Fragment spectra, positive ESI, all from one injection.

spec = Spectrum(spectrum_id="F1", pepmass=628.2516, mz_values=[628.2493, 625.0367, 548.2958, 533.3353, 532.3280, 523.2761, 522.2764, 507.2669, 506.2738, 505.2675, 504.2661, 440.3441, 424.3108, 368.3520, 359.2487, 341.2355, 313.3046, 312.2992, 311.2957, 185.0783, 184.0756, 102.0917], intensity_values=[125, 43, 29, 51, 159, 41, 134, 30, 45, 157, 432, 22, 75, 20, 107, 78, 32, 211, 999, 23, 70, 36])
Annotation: Unassigned. tR 7.4 min.

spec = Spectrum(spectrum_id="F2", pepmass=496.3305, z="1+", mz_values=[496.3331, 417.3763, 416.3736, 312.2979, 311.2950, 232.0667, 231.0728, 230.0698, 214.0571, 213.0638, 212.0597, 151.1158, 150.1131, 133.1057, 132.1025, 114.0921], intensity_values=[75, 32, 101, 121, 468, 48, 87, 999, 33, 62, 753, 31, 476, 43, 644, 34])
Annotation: Ion C24H50NO7S+, likely [M+H]+ of C24H49NO7S; structure open. (p = 0.93). tR 7.6 min.
Assigned peaks: m/z 132.1025 C6H14NO2+; m/z 150.1131 C6H16NO3+; m/z 212.0597 C6H14NO5S+; m/z 230.0698 C6H16NO6S+; m/z 311.2950 C20H39O2+; m/z 416.3736 C24H50NO4+; m/z 496.3331 C24H50NO7S+ (precursor)
Chance of each structure for C24H49NO7S [M+H]+: CCCCCCCCCCCCCCCCCC(=O)OCCN(CCO)CCOS(=O)(=O)O (in silico), p=21%; other, p=79%

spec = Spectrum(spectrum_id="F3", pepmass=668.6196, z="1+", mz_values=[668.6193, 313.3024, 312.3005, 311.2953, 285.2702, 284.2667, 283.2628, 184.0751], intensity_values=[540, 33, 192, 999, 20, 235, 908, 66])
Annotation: Best ion formula, uncertain: C41H82NO5+. tR 8.2 min.
Assigned peaks: m/z 283.2628 C18H35O2+; m/z 311.2953 C20H39O2+; m/z 668.6193 C41H82NO5+ (precursor)

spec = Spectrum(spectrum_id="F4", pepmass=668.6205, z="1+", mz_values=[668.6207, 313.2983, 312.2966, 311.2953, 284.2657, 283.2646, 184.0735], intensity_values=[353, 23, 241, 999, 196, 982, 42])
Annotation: Best ion formula, uncertain: C41H82NO5+. tR 8.2 min.
Assigned peaks: m/z 283.2646 C18H35O2+; m/z 311.2953 C20H39O2+; m/z 668.6207 C41H82NO5+ (precursor)

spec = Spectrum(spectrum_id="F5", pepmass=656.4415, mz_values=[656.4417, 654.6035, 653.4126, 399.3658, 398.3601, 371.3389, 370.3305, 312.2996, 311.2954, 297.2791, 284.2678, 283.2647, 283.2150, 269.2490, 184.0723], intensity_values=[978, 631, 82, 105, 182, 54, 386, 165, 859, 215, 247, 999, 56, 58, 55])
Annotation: Unknown. tR 8.3 min.

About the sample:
Organism: Mus musculus
MS platform: impact
Preparation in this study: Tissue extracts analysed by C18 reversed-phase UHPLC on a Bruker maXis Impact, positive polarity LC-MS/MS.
Treatment: Trichomonas colonization
Method: C18 RP-UHPLC positive maXis Impact
Material: cervix
Accession: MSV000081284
